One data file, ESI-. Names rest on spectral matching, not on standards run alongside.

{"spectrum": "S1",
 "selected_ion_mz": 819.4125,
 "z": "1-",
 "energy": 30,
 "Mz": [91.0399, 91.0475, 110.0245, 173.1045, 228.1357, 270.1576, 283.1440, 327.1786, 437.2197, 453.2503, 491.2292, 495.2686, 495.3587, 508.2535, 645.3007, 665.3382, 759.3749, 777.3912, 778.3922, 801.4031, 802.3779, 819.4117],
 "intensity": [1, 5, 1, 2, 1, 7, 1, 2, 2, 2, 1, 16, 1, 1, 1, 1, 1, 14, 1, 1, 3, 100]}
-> C35H55N12O11-; most likely C35H56N12O11 as [M-H]-. No structure assigned. Likely class: Polypeptides. (p = 0.94). Elutes at 167 s.
Annotated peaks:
- m/z 91.0399 C3H7O3-
- m/z 110.0245 C5H4NO2-
- m/z 173.1045 C6H13N4O2-
- m/z 228.1357 C10H18N3O3-
- m/z 270.1576 C11H20N5O3-
- m/z 327.1786 C13H23N6O4-
- m/z 645.3007 C29H41N8O9-
- m/z 665.3382 C28H45N10O9-
- m/z 777.3912 C34H53N10O11- (CH2N2 lost)
- m/z 801.4031 C35H53N12O10- (H2O lost)
- m/z 819.4117 precursor

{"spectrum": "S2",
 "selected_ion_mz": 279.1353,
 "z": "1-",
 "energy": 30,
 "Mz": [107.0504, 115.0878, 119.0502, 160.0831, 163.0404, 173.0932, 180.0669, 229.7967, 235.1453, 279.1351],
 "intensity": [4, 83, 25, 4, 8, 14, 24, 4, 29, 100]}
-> [M-H]- of Val-Tyr (C14H20N2O4); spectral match. CC(C)C(N)C(=O)NC(Cc1ccc(O)cc1)C(=O)O. (Carboxylic acids and derivatives). Elutes at 168 s.
Annotated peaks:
- m/z 107.0504 C7H7O- (*Cc1ccc(O)cc1)
- m/z 115.0878 C5H11N2O- (*NC(=O)C(N)C(C)C)
- m/z 119.0502 C8H7O-
- m/z 163.0404 C9H7O3- (*C(Cc1ccc(O)cc1)C(=O)O)
- m/z 173.0932 C7H13N2O3- (*C(NC(=O)C(N)C(C)C)C(=O)O)
- m/z 180.0669 C9H10NO3- (*NC(Cc1ccc(O)cc1)C(=O)O)
- m/z 235.1453 C13H19N2O2- (CO2 lost)
- m/z 279.1351 precursor

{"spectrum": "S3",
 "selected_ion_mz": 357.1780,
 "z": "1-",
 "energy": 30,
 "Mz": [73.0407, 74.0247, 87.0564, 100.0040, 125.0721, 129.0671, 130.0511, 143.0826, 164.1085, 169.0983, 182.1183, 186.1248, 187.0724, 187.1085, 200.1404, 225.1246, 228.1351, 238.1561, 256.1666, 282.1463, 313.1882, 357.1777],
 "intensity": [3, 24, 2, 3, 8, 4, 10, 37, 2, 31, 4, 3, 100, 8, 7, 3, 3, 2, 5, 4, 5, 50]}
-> Ion formula C15H25N4O6-; adduct and structure open. Likely class: Carboxylic acids and derivatives. (p = 0.99). Elutes at 169 s.
Annotated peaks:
- m/z 74.0247 C2H4NO2-
- m/z 125.0721 C6H9N2O-
- m/z 130.0511 C5H8NO3-
- m/z 143.0826 C6H11N2O2-
- m/z 169.0983 C8H13N2O2-
- m/z 187.0724 C7H11N2O4-
- m/z 187.1085 C8H15N2O3-
- m/z 200.1404 C9H18N3O2-
- m/z 256.1666 C12H22N3O3-
- m/z 282.1463 C13H20N3O4- (C2H5NO2 lost)
- m/z 313.1882 C14H25N4O4- (CO2 lost)
- m/z 357.1777 precursor

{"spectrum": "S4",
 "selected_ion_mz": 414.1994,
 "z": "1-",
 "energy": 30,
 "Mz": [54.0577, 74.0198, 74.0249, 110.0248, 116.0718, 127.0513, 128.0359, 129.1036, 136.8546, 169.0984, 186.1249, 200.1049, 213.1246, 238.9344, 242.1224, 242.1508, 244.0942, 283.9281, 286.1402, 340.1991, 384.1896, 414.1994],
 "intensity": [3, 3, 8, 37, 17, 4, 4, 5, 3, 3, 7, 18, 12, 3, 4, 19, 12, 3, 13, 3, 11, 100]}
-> C17H28N5O7-; most likely C17H29N5O7 as [M-H]-. No structure assigned. (p = 0.96). Elutes at 169 s.
Annotated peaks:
- m/z 74.0249 C2H4NO2-
- m/z 110.0248 C5H4NO2-
- m/z 116.0718 C5H10NO2-
- m/z 127.0513 C5H7N2O2-
- m/z 128.0359 C5H6NO3-
- m/z 129.1036 C6H13N2O-
- m/z 169.0984 C8H13N2O2-
- m/z 186.1249 C8H16N3O2-
- m/z 200.1049 C8H14N3O3-
- m/z 213.1246 C10H17N2O3-
- m/z 242.1508 C11H20N3O3-
- m/z 244.0942 C9H14N3O5-
- m/z 286.1402 C12H20N3O5-
- m/z 340.1991 C15H26N5O4- (C2H2O3 lost)
- m/z 384.1896 C16H26N5O6- (CH2O lost)
- m/z 414.1994 precursor

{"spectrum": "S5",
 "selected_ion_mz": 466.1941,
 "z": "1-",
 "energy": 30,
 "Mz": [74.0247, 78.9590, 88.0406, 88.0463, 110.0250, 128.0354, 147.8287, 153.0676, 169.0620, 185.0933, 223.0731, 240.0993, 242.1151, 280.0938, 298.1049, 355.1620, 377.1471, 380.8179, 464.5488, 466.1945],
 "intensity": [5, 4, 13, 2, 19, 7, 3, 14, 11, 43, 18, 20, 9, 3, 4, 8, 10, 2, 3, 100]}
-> Ion formula C20H28N5O8-; adduct and structure open. Likely class: Polypeptides. (p = 0.97). Elutes at 170 s.
Annotated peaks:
- m/z 74.0247 C2H4NO2-
- m/z 88.0406 C3H6NO2-
- m/z 110.0250 C5H4NO2-
- m/z 128.0354 C5H6NO3-
- m/z 153.0676 C7H9N2O2-
- m/z 169.0620 C7H9N2O3-
- m/z 185.0933 C8H13N2O3-
- m/z 223.0731 C10H11N2O4-
- m/z 240.0993 C10H14N3O4-
- m/z 242.1151 C10H16N3O4-
- m/z 280.0938 C12H14N3O5-
- m/z 298.1049 C12H16N3O6-
- m/z 355.1620 C15H23N4O6-
- m/z 377.1471 C17H21N4O6- (C3H7NO2 lost)
- m/z 466.1945 precursor

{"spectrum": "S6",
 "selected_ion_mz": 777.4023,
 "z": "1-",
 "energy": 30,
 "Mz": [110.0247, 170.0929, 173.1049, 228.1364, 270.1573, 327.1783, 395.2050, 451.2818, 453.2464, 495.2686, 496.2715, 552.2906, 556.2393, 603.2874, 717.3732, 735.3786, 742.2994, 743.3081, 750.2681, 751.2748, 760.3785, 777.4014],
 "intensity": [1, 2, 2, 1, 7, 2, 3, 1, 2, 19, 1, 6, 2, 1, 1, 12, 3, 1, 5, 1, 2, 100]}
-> C33H53N12O10-; most likely C33H54N12O10 as [M-H]-. No structure assigned. Likely class: Polypeptides. (p = 0.93). Elutes at 170 s.
Annotated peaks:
- m/z 110.0247 C5H4NO2-
- m/z 170.0929 C7H12N3O2-
- m/z 173.1049 C6H13N4O2-
- m/z 270.1573 C11H20N5O3-
- m/z 395.2050 C17H27N6O5-
- m/z 552.2906 C23H38N9O7-
- m/z 556.2393 C23H30N11O6-
- m/z 603.2874 C22H39N10O10-
- m/z 735.3786 C32H51N10O10- (CH2N2 lost)
- m/z 777.4014 precursor

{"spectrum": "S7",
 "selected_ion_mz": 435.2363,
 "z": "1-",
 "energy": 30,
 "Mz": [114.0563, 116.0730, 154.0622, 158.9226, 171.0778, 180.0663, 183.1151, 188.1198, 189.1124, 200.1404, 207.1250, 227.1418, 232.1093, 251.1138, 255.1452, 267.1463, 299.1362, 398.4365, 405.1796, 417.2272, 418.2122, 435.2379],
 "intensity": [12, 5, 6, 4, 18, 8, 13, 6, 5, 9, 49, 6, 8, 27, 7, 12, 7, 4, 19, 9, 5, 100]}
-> C20H31N6O5-; most likely C20H32N6O5 as [M-H]-. No structure assigned. (p = 0.95). Elutes at 170 s.
Annotated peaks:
- m/z 114.0563 C5H8NO2-
- m/z 154.0622 C6H8N3O2-
- m/z 171.0778 C7H11N2O3-
- m/z 180.0663 C9H10NO3-
- m/z 188.1198 C11H14N3-
- m/z 189.1124 C9H17O4-
- m/z 200.1404 C9H18N3O2-
- m/z 207.1250 C10H15N4O-
- m/z 232.1093 C12H14N3O2-
- m/z 267.1463 C12H19N4O3-
- m/z 299.1362 C12H19N4O5-
- m/z 435.2379 precursor

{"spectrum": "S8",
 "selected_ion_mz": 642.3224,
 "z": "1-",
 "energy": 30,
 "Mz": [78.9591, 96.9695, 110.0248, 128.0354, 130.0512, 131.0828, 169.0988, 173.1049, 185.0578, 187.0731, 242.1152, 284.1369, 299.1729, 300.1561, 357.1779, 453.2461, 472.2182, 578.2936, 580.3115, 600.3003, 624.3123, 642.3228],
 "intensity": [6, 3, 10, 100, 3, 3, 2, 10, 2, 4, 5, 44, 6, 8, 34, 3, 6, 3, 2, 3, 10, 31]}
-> Ion formula C26H44N9O10-; adduct and structure open. (p = 0.99). Elutes at 171 s.
Annotated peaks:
- m/z 110.0248 C5H4NO2-
- m/z 128.0354 C5H6NO3-
- m/z 173.1049 C6H13N4O2-
- m/z 299.1729 C13H23N4O4-
- m/z 300.1561 C13H22N3O5-
- m/z 357.1779 C15H25N4O6-
- m/z 624.3123 C26H42N9O9- (H2O lost)
- m/z 642.3228 precursor

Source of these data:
Organism or sample type: Lacticaseibacillus casei
MS platform: Thermo Orbitrap Exploris 120
Study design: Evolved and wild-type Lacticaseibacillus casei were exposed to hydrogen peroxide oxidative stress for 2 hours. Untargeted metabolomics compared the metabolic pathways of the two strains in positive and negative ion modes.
Method: negative ion mode, reversed phase
Treatment: hydrogen peroxide oxidative stress
Dose: 1.5 mM
Time: 2 hours
Genotype: wild type
Medium: MRS
Material: bacterial cells
Dataset: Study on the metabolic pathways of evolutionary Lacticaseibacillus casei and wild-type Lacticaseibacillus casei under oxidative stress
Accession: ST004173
